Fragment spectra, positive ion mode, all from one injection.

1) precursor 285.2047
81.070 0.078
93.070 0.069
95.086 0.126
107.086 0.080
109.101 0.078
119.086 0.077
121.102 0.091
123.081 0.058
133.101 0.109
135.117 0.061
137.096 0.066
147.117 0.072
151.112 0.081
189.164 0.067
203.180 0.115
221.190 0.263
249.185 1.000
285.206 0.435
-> The ion is C16H29O4+. (p = 1.00). RT = 573 s.
Fragment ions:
- 81.070 = C6H9+
- 93.070 = C7H9+
- 95.086 = C7H11+
- 107.086 = C8H11+
- 109.101 = C8H13+
- 119.086 = C9H11+
- 121.102 = C9H13+
- 123.081 = C8H11O+
- 133.101 = C10H13+
- 135.117 = C10H15+
- 137.096 = C9H13O+
- 147.117 = C11H15+
- 151.112 = C10H15O+
- 189.164 = C14H21+ loss of C2H8O4
- 203.180 = C15H23+ loss of CH6O4
- 221.190 = C15H25O+ loss of CH2O2 + H2O
- 249.185 = C16H25O2+ loss of 2 H2O
- 285.206 = precursor

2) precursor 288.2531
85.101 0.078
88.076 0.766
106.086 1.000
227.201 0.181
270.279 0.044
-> [M+H]+ of C16H33NO3: Lauryl diethanolamide, CCCCCCCCCCCC(=O)N(CCO)CCO, or an isomer much like it. Likely class: Fatty Acyls. (p = 0.99). RT = 546 s.
Fragment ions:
- 85.101 = C6H13+
- 88.076 = C4H10NO+
- 106.086 = C4H12NO2+
- 227.201 = C14H27O2+ loss of C2H7NO
Structure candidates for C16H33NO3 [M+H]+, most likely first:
- Lauryl diethanolamide, CCCCCCCCCCCC(=O)N(CCO)CCO 0.11
- something else 0.89

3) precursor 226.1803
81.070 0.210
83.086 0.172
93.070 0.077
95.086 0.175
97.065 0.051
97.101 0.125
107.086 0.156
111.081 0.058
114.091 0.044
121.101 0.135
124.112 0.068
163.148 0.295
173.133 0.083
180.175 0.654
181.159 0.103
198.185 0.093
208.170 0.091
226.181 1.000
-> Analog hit: Brassylic acid | O=C(O)CCCCCCCCCCCC(=O)O | [M+H-H2O]+ | delta -0.9840 | +HN -O. (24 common, 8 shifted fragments) That gives C13H24NO2+. Most simply O replaced by NH (such as acid to amide), position undetermined. Treat the relationship as a lead only. RT = 550 s.
Fragment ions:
- 81.070 = C6H9+
- 83.086 = C6H11+
- 93.070 = C7H9+
- 95.086 = C7H11+
- 97.065 = C6H9O+
- 97.101 = C7H13+
- 107.086 = C8H11+
- 111.081 = C7H11O+
- 114.091 = C6H12NO+
- 121.101 = C9H13+
- 124.112 = C8H14N+
- 163.148 = C12H19+ loss of CH5NO2
- 173.133 = C13H17+ loss of 2 H2O + NH3
- 180.175 = C12H22N+ loss of CH2O2
- 181.159 = C12H21O+ loss of CH3NO
- 208.170 = C13H22NO+ loss of H2O
- 226.181 = precursor

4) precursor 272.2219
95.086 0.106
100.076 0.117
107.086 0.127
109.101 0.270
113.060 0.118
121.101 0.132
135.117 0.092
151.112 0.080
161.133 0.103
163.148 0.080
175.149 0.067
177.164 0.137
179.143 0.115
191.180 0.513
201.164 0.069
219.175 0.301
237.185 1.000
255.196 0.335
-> The ion is C15H30NO3+. (p = 1.00). RT = 557 s.
Fragment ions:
- 95.086 = C7H11+
- 107.086 = C8H11+
- 109.101 = C8H13+
- 113.060 = C6H9O2+
- 121.101 = C9H13+
- 135.117 = C10H15+
- 161.133 = C12H17+
- 163.148 = C12H19+
- 175.149 = C13H19+ loss of C2H11NO3
- 177.164 = C13H21+ loss of C2H9NO3
- 179.143 = C12H19O+ loss of C3H11NO2
- 191.180 = C14H23+ loss of CH7NO3
- 201.164 = C15H21+ loss of H9NO3
- 219.175 = C15H23O+ loss of 2 H2O + NH3
- 237.185 = C15H25O2+ loss of H2O + NH3
- 255.196 = C15H27O3+ loss of NH3

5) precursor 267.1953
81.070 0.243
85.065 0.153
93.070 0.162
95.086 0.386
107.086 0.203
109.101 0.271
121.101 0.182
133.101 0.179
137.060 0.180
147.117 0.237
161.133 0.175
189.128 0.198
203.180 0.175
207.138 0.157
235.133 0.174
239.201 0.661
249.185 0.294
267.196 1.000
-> The ion is C16H27O3+. (p = 0.99). RT = 560 s.
Fragment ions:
- 81.070 = C6H9+
- 85.065 = C5H9O+
- 93.070 = C7H9+
- 95.086 = C7H11+
- 107.086 = C8H11+
- 109.101 = C8H13+
- 121.101 = C9H13+
- 133.101 = C10H13+
- 137.060 = C8H9O2+
- 147.117 = C11H15+
- 161.133 = C12H17+
- 189.128 = C13H17O+ loss of C3H10O2
- 203.180 = C15H23+ loss of CH2O2 + H2O
- 207.138 = C13H19O2+ loss of C3H8O
- 239.201 = C15H27O2+ loss of CO
- 249.185 = C16H25O2+ loss of H2O
- 267.196 = precursor

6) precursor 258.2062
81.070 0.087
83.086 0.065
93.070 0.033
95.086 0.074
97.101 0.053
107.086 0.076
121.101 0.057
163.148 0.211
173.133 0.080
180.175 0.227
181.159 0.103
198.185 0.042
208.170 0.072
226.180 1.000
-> The ion is C14H28NO3+. Likely class: Fatty Acyls. (p = 1.00). RT = 549 s.
Fragment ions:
- 81.070 = C6H9+
- 83.086 = C6H11+
- 95.086 = C7H11+
- 97.101 = C7H13+
- 107.086 = C8H11+
- 121.101 = C9H13+
- 163.148 = C12H19+ loss of C2H9NO3
- 173.133 = C13H17+ loss of CH11NO3
- 180.175 = C12H22N+ loss of C2H6O3
- 181.159 = C12H21O+ loss of C2H7NO2
- 198.185 = C12H24NO+ loss of C2H4O2
- 208.170 = C13H22NO+ loss of CH6O2
- 226.180 = C13H24NO2+ loss of CH4O

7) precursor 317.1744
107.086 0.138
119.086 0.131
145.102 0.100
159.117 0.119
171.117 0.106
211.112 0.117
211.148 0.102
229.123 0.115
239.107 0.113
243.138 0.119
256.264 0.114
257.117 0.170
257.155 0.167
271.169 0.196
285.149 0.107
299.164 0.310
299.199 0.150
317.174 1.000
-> The ion is C19H25O4+. (p = 1.00). RT = 547 s.
Fragment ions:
- 107.086 = C8H11+
- 119.086 = C9H11+
- 145.102 = C11H13+
- 159.117 = C12H15+
- 171.117 = C13H15+
- 211.112 = C15H15O+
- 211.148 = C16H19+
- 229.123 = C15H17O2+ loss of C4H8O2
- 239.107 = C16H15O2+ loss of C3H10O2
- 243.138 = C16H19O2+ loss of C3H6O2
- 257.117 = C16H17O3+ loss of C3H8O
- 257.155 = C17H21O2+ loss of C2H4O2
- 271.169 = C18H23O2+ loss of CH2O2
- 285.149 = C18H21O3+ loss of CH4O
- 299.164 = C19H23O3+ loss of H2O
- 317.174 = precursor

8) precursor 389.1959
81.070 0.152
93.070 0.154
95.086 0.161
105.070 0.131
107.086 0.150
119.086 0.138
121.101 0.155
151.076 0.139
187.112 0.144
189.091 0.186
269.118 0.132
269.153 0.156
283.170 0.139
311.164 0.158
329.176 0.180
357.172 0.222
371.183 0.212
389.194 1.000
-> The ion is C22H29O6+. (p = 1.00). RT = 568 s.
Fragment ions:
- 81.070 = C6H9+
- 93.070 = C7H9+
- 95.086 = C7H11+
- 105.070 = C8H9+
- 107.086 = C8H11+
- 119.086 = C9H11+
- 121.101 = C9H13+
- 151.076 = C9H11O2+
- 187.112 = C13H15O+
- 189.091 = C12H13O2+
- 269.118 = C17H17O3+
- 269.153 = C18H21O2+
- 283.170 = C19H23O2+
- 311.164 = C20H23O3+ loss of C2H6O3
- 329.176 = C20H25O4+ loss of C2H4O2
- 357.172 = C21H25O5+ loss of CH4O
- 389.194 = precursor
Structure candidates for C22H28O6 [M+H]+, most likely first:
- Quassin, COC1=CC(C)C2CC3OC(=O)CC4C(C)=C(OC)C(=O)C(C2(C)C1=O)C34C 0.45
- COC(=O)C1=CCCC2C3(C)CC(c4ccoc4)OC(=O)C3CC(OC)C12C 0.11
- something else 0.44

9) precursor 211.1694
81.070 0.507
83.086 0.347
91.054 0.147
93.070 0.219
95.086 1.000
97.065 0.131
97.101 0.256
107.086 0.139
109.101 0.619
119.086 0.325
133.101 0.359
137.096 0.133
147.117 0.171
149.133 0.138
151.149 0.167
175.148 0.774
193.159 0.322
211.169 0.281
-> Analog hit: 3-hydroxylauric acid | CCCCCCCCCC(O)CC(=O)O | [M+H-H2O]+ | delta +12.0000 | +C. (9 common, 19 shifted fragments) That gives C13H23O2+. Treat the relationship as a lead only. RT = 563 s.
Fragment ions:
- 81.070 = C6H9+
- 83.086 = C6H11+
- 91.054 = C7H7+
- 93.070 = C7H9+
- 95.086 = C7H11+
- 97.065 = C6H9O+
- 97.101 = C7H13+
- 107.086 = C8H11+
- 109.101 = C8H13+
- 133.101 = C10H13+ loss of C3H10O2
- 137.096 = C9H13O+ loss of C4H10O
- 147.117 = C11H15+ loss of C2H8O2
- 149.133 = C11H17+ loss of C2H6O2
- 151.149 = C11H19+ loss of C2H4O2
- 175.148 = C13H19+ loss of 2 H2O
- 193.159 = C13H21O+ loss of H2O
- 211.169 = precursor

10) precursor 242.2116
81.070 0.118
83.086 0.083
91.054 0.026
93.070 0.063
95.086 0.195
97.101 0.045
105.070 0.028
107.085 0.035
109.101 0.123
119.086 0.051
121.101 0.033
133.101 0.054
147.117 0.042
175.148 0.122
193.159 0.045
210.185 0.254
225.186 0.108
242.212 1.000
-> The ion is C14H28NO2+. (p = 1.00). RT = 564 s.
Fragment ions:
- 81.070 = C6H9+
- 83.086 = C6H11+
- 91.054 = C7H7+
- 93.070 = C7H9+
- 95.086 = C7H11+
- 97.101 = C7H13+
- 105.070 = C8H9+
- 107.085 = C8H11+
- 109.101 = C8H13+
- 119.086 = C9H11+
- 121.101 = C9H13+
- 133.101 = C10H13+
- 147.117 = C11H15+ loss of C3H13NO2
- 175.148 = C13H19+ loss of CH9NO2
- 193.159 = C13H21O+ loss of CH7NO
- 210.185 = C13H24NO+ loss of CH4O
- 225.186 = C14H25O2+ loss of NH3
- 242.212 = precursor

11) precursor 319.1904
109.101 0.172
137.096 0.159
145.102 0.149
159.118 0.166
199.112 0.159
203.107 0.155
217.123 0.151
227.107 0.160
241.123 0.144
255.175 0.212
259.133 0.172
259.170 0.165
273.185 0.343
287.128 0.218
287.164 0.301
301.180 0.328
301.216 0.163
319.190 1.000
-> The ion is C19H27O4+. (p = 1.00). RT = 567 s.
Fragment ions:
- 109.101 = C8H13+
- 137.096 = C9H13O+
- 145.102 = C11H13+
- 159.118 = C12H15+
- 199.112 = C14H15O+
- 203.107 = C13H15O2+
- 217.123 = C14H17O2+
- 241.123 = C16H17O2+ loss of C3H10O2
- 255.175 = C18H23O+ loss of CH2O2 + H2O
- 259.133 = C16H19O3+ loss of C3H8O
- 259.170 = C17H23O2+ loss of C2H4O2
- 273.185 = C18H25O2+ loss of CH2O2
- 287.164 = C18H23O3+ loss of CH4O
- 301.180 = C19H25O3+ loss of H2O
- 319.190 = precursor

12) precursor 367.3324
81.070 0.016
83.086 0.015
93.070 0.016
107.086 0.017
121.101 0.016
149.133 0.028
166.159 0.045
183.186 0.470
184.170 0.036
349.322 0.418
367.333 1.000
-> The ion is C22H43N2O2+. Likely class: Lactams. (p = 0.98). RT = 572 s.
Fragment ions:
- 149.133 = C11H17+
- 166.159 = C11H20N+
- 183.186 = C11H23N2+
- 184.170 = C11H22NO+
- 349.322 = C22H41N2O+ loss of H2O
- 367.333 = precursor

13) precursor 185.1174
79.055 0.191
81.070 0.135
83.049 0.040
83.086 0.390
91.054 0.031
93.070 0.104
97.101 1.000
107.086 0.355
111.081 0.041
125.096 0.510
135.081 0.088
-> The ion is C10H17O3+. (p = 1.00). RT = 557 s.
Fragment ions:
- 79.055 = C6H7+
- 81.070 = C6H9+
- 83.049 = C5H7O+
- 83.086 = C6H11+
- 93.070 = C7H9+ loss of C3H8O3
- 97.101 = C7H13+ loss of C3H4O3
- 107.086 = C8H11+ loss of C2H6O3
- 111.081 = C7H11O+ loss of C3H6O2
- 125.096 = C8H13O+ loss of C2H4O2
- 135.081 = C9H11O+ loss of CH6O2

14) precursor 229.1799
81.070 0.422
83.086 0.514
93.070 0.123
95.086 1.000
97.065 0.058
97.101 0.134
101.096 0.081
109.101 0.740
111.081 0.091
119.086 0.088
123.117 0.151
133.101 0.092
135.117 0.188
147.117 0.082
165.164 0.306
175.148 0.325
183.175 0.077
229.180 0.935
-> Level 3: related to the [M+H-H2O]+ ion of Brassylic acid, O=C(O)CCCCCCCCCCCC(=O)O, with +H2 (+2.0157 Da). 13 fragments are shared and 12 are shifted. That gives C13H25O3+. Most simply two more hydrogens (a reduced form), position undetermined. Treat the relationship as a lead only. RT = 549 s.
Fragment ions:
- 81.070 = C6H9+
- 83.086 = C6H11+
- 93.070 = C7H9+
- 95.086 = C7H11+
- 97.065 = C6H9O+
- 97.101 = C7H13+
- 101.096 = C6H13O+
- 109.101 = C8H13+
- 111.081 = C7H11O+
- 119.086 = C9H11+
- 123.117 = C9H15+
- 133.101 = C10H13+ loss of C3H12O3
- 135.117 = C10H15+ loss of C3H10O3
- 147.117 = C11H15+ loss of C2H10O3
- 165.164 = C12H21+ loss of CH2O2 + H2O
- 175.148 = C13H19+ loss of 3 H2O
- 183.175 = C12H23O+ loss of CH2O2
- 229.180 = precursor

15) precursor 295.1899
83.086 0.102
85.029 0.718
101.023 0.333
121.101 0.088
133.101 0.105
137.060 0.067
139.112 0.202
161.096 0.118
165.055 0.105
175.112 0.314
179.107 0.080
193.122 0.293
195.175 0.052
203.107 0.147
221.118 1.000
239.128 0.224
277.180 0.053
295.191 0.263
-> Likely formula C17H26O4 ([M+H]+, ion C17H27O4+). (p = 0.87). RT = 577 s.
Fragment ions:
- 83.086 = C6H11+
- 85.029 = C4H5O2+
- 101.023 = C4H5O3+
- 121.101 = C9H13+
- 133.101 = C10H13+
- 137.060 = C8H9O2+
- 139.112 = C9H15O+
- 161.096 = C11H13O+
- 165.055 = C9H9O3+
- 175.112 = C12H15O+
- 179.107 = C11H15O2+
- 193.122 = C12H17O2+
- 195.175 = C13H23O+
- 221.118 = C13H17O3+ loss of C4H10O
- 239.128 = C13H19O4+ loss of C4H8
- 277.180 = C17H25O3+ loss of H2O
- 295.191 = precursor

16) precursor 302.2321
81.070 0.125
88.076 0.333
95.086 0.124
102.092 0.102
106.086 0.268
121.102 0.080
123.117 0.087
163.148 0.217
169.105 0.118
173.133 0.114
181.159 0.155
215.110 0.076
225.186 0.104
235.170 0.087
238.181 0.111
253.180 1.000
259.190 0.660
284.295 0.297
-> The ion is C16H32NO4+. (p = 1.00). RT = 576 s.
Fragment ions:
- 81.070 = C6H9+
- 95.086 = C7H11+
- 121.102 = C9H13+
- 123.117 = C9H15+
- 163.148 = C12H19+
- 173.133 = C13H17+
- 181.159 = C12H21O+
- 225.186 = C14H25O2+ loss of C2H7NO2
- 235.170 = C15H23O2+ loss of CH9NO2
- 238.181 = C14H24NO2+ loss of C2H8O2
- 253.180 = C15H25O3+ loss of CH7NO
- 259.190 = C14H27O4+ loss of C2H5N

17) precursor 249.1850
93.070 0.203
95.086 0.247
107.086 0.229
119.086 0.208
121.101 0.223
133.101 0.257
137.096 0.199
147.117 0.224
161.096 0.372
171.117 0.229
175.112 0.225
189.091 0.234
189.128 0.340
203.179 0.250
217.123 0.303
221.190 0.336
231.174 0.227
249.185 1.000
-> The ion is C16H25O2+. (p = 1.00). RT = 573 s.
Fragment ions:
- 93.070 = C7H9+
- 95.086 = C7H11+
- 107.086 = C8H11+
- 119.086 = C9H11+
- 121.101 = C9H13+
- 133.101 = C10H13+
- 137.096 = C9H13O+
- 147.117 = C11H15+
- 161.096 = C11H13O+ loss of C5H12O
- 171.117 = C13H15+ loss of C3H10O2
- 175.112 = C12H15O+ loss of C4H10O
- 189.128 = C13H17O+ loss of C3H8O
- 203.179 = C15H23+ loss of CH2O2
- 221.190 = C15H25O+ loss of CO
- 231.174 = C16H23O+ loss of H2O
- 249.185 = precursor

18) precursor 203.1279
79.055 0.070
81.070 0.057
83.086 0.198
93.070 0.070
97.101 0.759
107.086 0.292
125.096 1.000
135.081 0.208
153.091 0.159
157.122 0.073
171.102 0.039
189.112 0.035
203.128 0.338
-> The ion is C10H19O4+. May be an in-source fragment. (p = 1.00). RT = 557 s.
Fragment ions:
- 79.055 = C6H7+
- 81.070 = C6H9+
- 83.086 = C6H11+
- 93.070 = C7H9+
- 97.101 = C7H13+
- 107.086 = C8H11+ loss of C2H8O4
- 125.096 = C8H13O+ loss of C2H6O3
- 135.081 = C9H11O+ loss of CH8O3
- 153.091 = C9H13O2+ loss of CH6O2
- 157.122 = C9H17O2+ loss of CH2O2
- 203.128 = precursor

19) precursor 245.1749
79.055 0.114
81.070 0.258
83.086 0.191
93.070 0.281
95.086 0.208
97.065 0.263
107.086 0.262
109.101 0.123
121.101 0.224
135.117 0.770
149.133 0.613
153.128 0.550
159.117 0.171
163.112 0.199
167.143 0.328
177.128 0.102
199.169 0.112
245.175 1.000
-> Likely formula C13H24O4 ([M+H]+, ion C13H25O4+). (p = 0.98). RT = 574 s.
Fragment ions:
- 79.055 = C6H7+
- 81.070 = C6H9+
- 83.086 = C6H11+
- 93.070 = C7H9+
- 95.086 = C7H11+
- 97.065 = C6H9O+
- 107.086 = C8H11+
- 109.101 = C8H13+
- 121.101 = C9H13+
- 135.117 = C10H15+
- 149.133 = C11H17+ loss of C2H8O4
- 153.128 = C10H17O+ loss of C3H8O3
- 159.117 = C12H15+ loss of CH10O4
- 163.112 = C11H15O+ loss of C2H10O3
- 167.143 = C11H19O+ loss of C2H6O3
- 177.128 = C12H17O+ loss of CH8O3
- 199.169 = C12H23O2+ loss of CH2O2
- 245.175 = precursor

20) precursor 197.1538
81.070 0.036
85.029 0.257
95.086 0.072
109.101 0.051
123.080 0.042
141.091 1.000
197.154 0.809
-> The ion is C12H21O2+. (p = 1.00). RT = 568 s.
Fragment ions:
- 85.029 = C4H5O2+
- 95.086 = C7H11+
- 109.101 = C8H13+ loss of C4H8O2
- 123.080 = C8H11O+ loss of C4H10O
- 141.091 = C8H13O2+ loss of C4H8
- 197.154 = precursor

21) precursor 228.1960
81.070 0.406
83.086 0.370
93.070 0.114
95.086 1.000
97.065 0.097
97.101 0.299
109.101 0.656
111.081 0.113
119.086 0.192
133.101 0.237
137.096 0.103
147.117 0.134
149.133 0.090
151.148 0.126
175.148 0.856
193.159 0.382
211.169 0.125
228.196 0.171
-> The ion is C13H26NO2+. Likely class: Fatty Acyls. (p = 1.00). RT = 564 s.
Fragment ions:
- 81.070 = C6H9+
- 83.086 = C6H11+
- 93.070 = C7H9+
- 95.086 = C7H11+
- 97.065 = C6H9O+
- 97.101 = C7H13+
- 109.101 = C8H13+
- 111.081 = C7H11O+
- 119.086 = C9H11+
- 133.101 = C10H13+ loss of C3H13NO2
- 147.117 = C11H15+ loss of C2H11NO2
- 149.133 = C11H17+ loss of C2H9NO2
- 151.148 = C11H19+ loss of C2H7NO2
- 175.148 = C13H19+ loss of 2 H2O + NH3
- 193.159 = C13H21O+ loss of H2O + NH3
- 211.169 = C13H23O2+ loss of NH3
- 228.196 = precursor

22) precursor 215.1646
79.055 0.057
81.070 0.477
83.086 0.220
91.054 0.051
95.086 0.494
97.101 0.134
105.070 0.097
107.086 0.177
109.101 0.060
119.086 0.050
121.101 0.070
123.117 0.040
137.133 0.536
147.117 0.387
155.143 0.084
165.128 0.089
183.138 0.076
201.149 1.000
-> Likely formula C12H22O3 ([M+H]+, ion C12H23O3+). (p = 1.00). RT = 566 s.
Fragment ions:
- 79.055 = C6H7+
- 81.070 = C6H9+
- 83.086 = C6H11+
- 91.054 = C7H7+
- 95.086 = C7H11+
- 97.101 = C7H13+
- 105.070 = C8H9+
- 107.086 = C8H11+
- 109.101 = C8H13+
- 119.086 = C9H11+ loss of C3H12O3
- 121.101 = C9H13+ loss of C3H10O3
- 137.133 = C10H17+ loss of C2H6O3
- 147.117 = C11H15+ loss of CH8O3
- 155.143 = C10H19O+ loss of C2H4O2
- 165.128 = C11H17O+ loss of CH6O2
- 183.138 = C11H19O2+ loss of CH4O
- 201.149 = C11H21O3+ loss of CH2

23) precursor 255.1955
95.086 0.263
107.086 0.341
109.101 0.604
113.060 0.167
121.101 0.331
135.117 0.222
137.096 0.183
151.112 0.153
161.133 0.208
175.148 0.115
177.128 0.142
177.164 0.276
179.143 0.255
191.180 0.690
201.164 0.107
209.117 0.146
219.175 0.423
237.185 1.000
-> The ion is C15H27O3+. (p = 1.00). RT = 556 s.
Fragment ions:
- 95.086 = C7H11+
- 107.086 = C8H11+
- 109.101 = C8H13+
- 113.060 = C6H9O2+
- 121.101 = C9H13+
- 135.117 = C10H15+
- 137.096 = C9H13O+
- 151.112 = C10H15O+
- 161.133 = C12H17+ loss of C3H10O3
- 175.148 = C13H19+ loss of C2H8O3
- 177.128 = C12H17O+ loss of C3H10O2
- 177.164 = C13H21+ loss of C2H6O3
- 179.143 = C12H19O+ loss of C3H8O2
- 191.180 = C14H23+ loss of CH2O2 + H2O
- 201.164 = C15H21+ loss of 3 H2O
- 219.175 = C15H23O+ loss of 2 H2O
- 237.185 = C15H25O2+ loss of H2O

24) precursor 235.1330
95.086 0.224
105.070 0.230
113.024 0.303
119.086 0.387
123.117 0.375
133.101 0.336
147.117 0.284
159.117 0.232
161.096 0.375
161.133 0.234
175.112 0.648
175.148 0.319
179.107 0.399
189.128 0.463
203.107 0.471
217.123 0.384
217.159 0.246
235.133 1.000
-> The ion is C14H19O3+. (p = 1.00). RT = 565 s.
Fragment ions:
- 95.086 = C7H11+
- 105.070 = C8H9+
- 113.024 = C5H5O3+
- 119.086 = C9H11+
- 123.117 = C9H15+
- 133.101 = C10H13+
- 147.117 = C11H15+ loss of C3H4O3
- 159.117 = C12H15+ loss of C2H4O3
- 161.096 = C11H13O+ loss of C3H6O2
- 161.133 = C12H17+ loss of C2H2O3
- 175.112 = C12H15O+ loss of C2H4O2
- 179.107 = C11H15O2+ loss of C3H4O
- 189.128 = C13H17O+ loss of CH2O2
- 203.107 = C13H15O2+ loss of CH4O
- 217.123 = C14H17O2+ loss of H2O
- 235.133 = precursor

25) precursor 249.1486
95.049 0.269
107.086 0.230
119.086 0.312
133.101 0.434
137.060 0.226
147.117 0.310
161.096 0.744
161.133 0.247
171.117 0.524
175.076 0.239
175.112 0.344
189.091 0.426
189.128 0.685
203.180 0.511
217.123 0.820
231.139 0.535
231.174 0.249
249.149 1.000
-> The ion is C15H21O3+. (p = 1.00). RT = 555 s.
Fragment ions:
- 95.049 = C6H7O+
- 107.086 = C8H11+
- 119.086 = C9H11+
- 133.101 = C10H13+
- 137.060 = C8H9O2+
- 147.117 = C11H15+
- 161.096 = C11H13O+ loss of C4H8O2
- 161.133 = C12H17+ loss of C3H4O3
- 171.117 = C13H15+ loss of C2H6O3
- 175.076 = C11H11O2+ loss of C4H10O
- 175.112 = C12H15O+ loss of C3H6O2
- 189.091 = C12H13O2+ loss of C3H8O
- 189.128 = C13H17O+ loss of C2H4O2
- 217.123 = C14H17O2+ loss of CH4O
- 231.139 = C15H19O2+ loss of H2O
- 249.149 = precursor

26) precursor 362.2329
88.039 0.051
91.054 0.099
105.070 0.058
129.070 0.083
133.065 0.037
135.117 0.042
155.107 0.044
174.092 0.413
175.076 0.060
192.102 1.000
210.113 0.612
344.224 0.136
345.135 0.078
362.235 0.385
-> The ion is C21H32NO4+. (p = 0.99). RT = 556 s.
Fragment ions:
- 88.039 = C3H6NO2+
- 91.054 = C7H7+
- 105.070 = C8H9+
- 129.070 = C10H9+
- 135.117 = C10H15+
- 155.107 = C9H15O2+
- 174.092 = C11H12NO+
- 175.076 = C11H11O2+
- 192.102 = C11H14NO2+
- 210.113 = C11H16NO3+
- 362.235 = precursor

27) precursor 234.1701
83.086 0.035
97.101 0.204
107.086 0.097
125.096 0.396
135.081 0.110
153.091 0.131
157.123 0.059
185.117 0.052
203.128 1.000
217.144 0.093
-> The ion is C11H24NO4+. (p = 1.00). RT = 558 s.
Fragment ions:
- 97.101 = C7H13+
- 107.086 = C8H11+
- 125.096 = C8H13O+
- 135.081 = C9H11O+ loss of C2H13NO3
- 153.091 = C9H13O2+ loss of C2H11NO2
- 157.123 = C9H17O2+ loss of C2H7NO2
- 185.117 = C10H17O3+ loss of CH7NO
- 203.128 = C10H19O4+ loss of CH5N
- 217.144 = C11H21O4+ loss of NH3

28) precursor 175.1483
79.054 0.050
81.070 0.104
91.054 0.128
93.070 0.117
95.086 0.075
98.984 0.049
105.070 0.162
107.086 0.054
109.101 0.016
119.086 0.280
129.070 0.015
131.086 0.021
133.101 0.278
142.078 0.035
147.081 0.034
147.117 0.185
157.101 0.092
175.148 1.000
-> The ion is C13H19+. (p = 1.00). RT = 563 s.
Fragment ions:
- 79.054 = C6H7+ loss of C7H12
- 81.070 = C6H9+ loss of C7H10
- 91.054 = C7H7+ loss of C6H12
- 93.070 = C7H9+ loss of C6H10
- 95.086 = C7H11+ loss of C6H8
- 105.070 = C8H9+ loss of C5H10
- 107.086 = C8H11+ loss of C5H8
- 109.101 = C8H13+ loss of C5H6
- 119.086 = C9H11+ loss of C4H8
- 131.086 = C10H11+ loss of C3H8
- 133.101 = C10H13+ loss of C3H6
- 147.117 = C11H15+ loss of C2H4
- 175.148 = precursor
Structure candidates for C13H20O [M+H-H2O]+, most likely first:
- 2,5,5-trimethyl-1,3,6,7-tetrahydronaphthalen-2-ol, CC1(O)CC=C2C(=CCCC2(C)C)C1 0.12
- CC1=CC2=CC(O)CC(C)(C)C2CC1 (in silico) 0.03
- something else 0.85

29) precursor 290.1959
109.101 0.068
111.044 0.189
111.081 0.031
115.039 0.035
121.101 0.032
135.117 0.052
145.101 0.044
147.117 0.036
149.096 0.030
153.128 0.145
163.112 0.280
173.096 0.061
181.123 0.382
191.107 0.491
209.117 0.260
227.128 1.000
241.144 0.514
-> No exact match. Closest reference: 4-Oxododecanedioic acid, O=C(O)CCCCCCCC(=O)CCC(=O)O ([M+NH4]+ 262.1649), shifted by +28.0313 (+C2H4). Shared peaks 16, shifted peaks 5. That gives C14H24O5 ([M+NH4]+). The formula is firmer than the structure. RT = 550 s.
Fragment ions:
- 109.101 = C8H13+
- 111.044 = C6H7O2+
- 111.081 = C7H11O+
- 121.101 = C9H13+
- 135.117 = C10H15+
- 145.101 = C11H13+
- 147.117 = C11H15+
- 149.096 = C10H13O+
- 153.128 = C10H17O+
- 163.112 = C11H15O+
- 173.096 = C12H13O+
- 181.123 = C11H17O2+
- 191.107 = C12H15O2+ loss of C2H13NO3
- 209.117 = C12H17O3+ loss of C2H11NO2
- 227.128 = C12H19O4+ loss of C2H9NO

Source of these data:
Source given for the study: environmental samples
Instrument: Q-Exactive
Preparation in this study: Dissolved organic matter extracts analysed by untargeted LC-MS/MS on a Q-Exactive instrument.
Material: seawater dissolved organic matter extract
Method: Q-Exactive LC-MS/MS
Dataset: DOM Scripps Pier - 02162016
